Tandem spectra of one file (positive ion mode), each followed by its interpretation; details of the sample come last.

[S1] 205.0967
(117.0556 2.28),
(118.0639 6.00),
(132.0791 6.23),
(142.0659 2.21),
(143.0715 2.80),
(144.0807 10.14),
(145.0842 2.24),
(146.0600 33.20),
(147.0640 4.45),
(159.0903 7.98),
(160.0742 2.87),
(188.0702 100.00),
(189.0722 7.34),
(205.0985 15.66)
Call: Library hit: Tryptophan; C11H12N2O2; [M+H]+; C(N)(Cc1c[nH]c2ccccc12)C(=O)O. Ambiguous: O=C(O)CNCc1c[nH]c2ccccc12 fits too. Compound class: Indoles and derivatives. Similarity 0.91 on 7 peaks. It comes off at 0.9 min.

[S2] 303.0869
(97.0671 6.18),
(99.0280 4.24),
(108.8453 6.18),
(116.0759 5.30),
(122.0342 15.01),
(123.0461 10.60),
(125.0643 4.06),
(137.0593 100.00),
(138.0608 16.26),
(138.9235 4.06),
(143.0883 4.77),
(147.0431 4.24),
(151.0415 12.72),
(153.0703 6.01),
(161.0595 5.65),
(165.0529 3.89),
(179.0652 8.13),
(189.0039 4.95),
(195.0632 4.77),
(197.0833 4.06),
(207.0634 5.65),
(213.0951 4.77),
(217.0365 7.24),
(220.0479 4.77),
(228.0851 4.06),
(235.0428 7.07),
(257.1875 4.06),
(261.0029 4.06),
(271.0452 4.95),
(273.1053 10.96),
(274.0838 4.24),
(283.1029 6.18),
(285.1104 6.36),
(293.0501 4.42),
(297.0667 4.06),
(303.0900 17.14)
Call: The ion is C16H15O6+. It comes off at 1.9 min.

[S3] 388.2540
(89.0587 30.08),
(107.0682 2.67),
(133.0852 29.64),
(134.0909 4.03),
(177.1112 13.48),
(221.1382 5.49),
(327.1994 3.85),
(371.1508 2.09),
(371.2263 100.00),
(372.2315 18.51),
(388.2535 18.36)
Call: C16H34O9, seen as [M+NH4]+; assigned to Octaethylene glycol, OCCOCCOCCOCCOCCOCCOCCOCCO. Likely class: Organooxygen compounds. It comes off at 2.3 min.
Candidates for C16H34O9 [M+NH4]+, with the chance of each: Octaethylene glycol, OCCOCCOCCOCCOCCOCCOCCOCCO (0.90); not listed (0.10)

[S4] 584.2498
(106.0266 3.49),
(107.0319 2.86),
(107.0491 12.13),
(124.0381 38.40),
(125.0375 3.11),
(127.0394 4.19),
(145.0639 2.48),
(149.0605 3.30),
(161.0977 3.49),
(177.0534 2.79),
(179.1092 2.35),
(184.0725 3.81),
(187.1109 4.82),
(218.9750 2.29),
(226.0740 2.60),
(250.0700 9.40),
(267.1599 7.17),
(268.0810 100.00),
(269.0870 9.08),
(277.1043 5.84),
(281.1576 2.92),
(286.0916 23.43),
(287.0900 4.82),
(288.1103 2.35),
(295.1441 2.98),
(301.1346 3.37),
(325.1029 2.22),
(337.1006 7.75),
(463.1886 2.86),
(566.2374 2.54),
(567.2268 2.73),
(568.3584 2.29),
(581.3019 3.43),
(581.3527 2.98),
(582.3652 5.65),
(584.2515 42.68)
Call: Ion C31H38NO10+, likely [M+H]+ of C31H37NO10; structure open. It comes off at 3.3 min.
Candidates for C31H37NO10 [M+H]+, with the chance of each: O=C(OCC1OC(OC(CCc2ccc(O)cc2)CC(O)CCc2ccc(O)cc2)C(O)C(O)C1O)c1cccnc1 (in silico) (0.20); not listed (0.80)

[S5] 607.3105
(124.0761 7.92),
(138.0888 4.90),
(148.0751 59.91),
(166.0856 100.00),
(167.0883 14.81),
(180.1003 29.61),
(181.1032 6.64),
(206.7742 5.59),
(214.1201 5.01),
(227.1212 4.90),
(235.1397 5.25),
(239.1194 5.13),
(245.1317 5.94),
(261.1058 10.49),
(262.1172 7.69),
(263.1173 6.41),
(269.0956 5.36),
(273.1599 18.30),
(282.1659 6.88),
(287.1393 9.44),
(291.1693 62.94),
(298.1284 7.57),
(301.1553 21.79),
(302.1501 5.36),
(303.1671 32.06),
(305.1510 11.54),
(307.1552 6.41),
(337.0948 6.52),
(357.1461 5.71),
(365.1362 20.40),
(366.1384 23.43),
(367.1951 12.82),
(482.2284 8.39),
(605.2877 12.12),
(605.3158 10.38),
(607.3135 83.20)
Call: Main product ions: 291.1693 C16H23N2O3+, 166.0856 C9H12NO2+. Ion C33H43N4O7+, likely [M+H]+ of C33H42N4O7; structure open. Likely class: Tetrapyrroles and derivatives. It comes off at 4.1 min.

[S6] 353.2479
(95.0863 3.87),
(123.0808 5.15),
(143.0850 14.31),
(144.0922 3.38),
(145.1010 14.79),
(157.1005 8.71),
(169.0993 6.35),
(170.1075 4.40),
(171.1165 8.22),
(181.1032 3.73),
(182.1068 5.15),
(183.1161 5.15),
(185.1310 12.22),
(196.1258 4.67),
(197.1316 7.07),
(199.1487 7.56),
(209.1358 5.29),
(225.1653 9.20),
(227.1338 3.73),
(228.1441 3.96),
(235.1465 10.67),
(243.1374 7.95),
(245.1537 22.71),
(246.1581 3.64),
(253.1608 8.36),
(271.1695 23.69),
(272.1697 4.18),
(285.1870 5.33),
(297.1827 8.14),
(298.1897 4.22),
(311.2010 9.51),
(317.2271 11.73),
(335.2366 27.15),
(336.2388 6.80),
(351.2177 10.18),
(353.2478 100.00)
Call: The ion is C24H33O2+. Likely class: Steroids and steroid derivatives. Possibly formed in the source. It comes off at 4.2 min.

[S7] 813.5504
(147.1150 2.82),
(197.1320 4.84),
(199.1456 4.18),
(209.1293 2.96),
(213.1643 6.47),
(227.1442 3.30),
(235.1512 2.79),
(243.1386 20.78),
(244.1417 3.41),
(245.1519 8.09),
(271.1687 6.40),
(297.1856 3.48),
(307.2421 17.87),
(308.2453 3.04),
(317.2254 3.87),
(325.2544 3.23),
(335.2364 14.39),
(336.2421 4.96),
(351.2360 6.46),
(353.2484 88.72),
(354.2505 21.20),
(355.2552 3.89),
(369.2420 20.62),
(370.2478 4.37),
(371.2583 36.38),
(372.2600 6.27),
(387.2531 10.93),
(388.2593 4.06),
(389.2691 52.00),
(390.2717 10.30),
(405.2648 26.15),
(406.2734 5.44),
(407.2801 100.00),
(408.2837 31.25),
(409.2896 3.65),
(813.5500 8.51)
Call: Peaks explained: 407.2801 C24H39O5+, 389.2691 C24H37O4+, 371.2583 C24H35O3+, 353.2484 C24H33O2+. The ion is C48H77O10+. Likely class: Steroids and steroid derivatives. It comes off at 4.2 min.

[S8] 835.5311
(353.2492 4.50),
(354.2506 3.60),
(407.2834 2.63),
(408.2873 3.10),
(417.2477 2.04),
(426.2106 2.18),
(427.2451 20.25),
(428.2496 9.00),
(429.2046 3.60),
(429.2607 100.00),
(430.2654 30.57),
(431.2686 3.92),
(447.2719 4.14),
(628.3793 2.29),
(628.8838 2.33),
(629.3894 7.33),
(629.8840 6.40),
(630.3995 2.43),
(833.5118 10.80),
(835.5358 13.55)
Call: The ion is C48H76NaO10+. Likely class: Steroids and steroid derivatives. It comes off at 4.2 min.

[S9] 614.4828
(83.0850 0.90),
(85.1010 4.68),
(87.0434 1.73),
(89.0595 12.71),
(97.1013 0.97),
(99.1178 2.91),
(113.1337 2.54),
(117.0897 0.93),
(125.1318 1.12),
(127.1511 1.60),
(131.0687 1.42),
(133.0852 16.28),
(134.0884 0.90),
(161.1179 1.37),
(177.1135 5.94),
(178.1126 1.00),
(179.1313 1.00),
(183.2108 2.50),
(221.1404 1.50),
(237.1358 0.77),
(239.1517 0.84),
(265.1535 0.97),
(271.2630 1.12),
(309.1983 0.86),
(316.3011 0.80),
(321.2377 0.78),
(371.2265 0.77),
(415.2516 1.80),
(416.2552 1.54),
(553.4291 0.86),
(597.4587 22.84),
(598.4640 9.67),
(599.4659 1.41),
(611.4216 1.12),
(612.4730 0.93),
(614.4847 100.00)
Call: The ion is C31H68NO10+. Likely class: Organooxygen compounds. It comes off at 6.5 min.

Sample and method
Source: Homo sapiens
Mass spectrometer: maXis
Preparation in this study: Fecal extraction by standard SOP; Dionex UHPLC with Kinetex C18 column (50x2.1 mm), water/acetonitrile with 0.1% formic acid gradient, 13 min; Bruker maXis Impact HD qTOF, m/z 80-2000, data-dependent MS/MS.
Material: feces
Study: Danone fermentation study
Keywords: fecal, fermentation, fermented foods
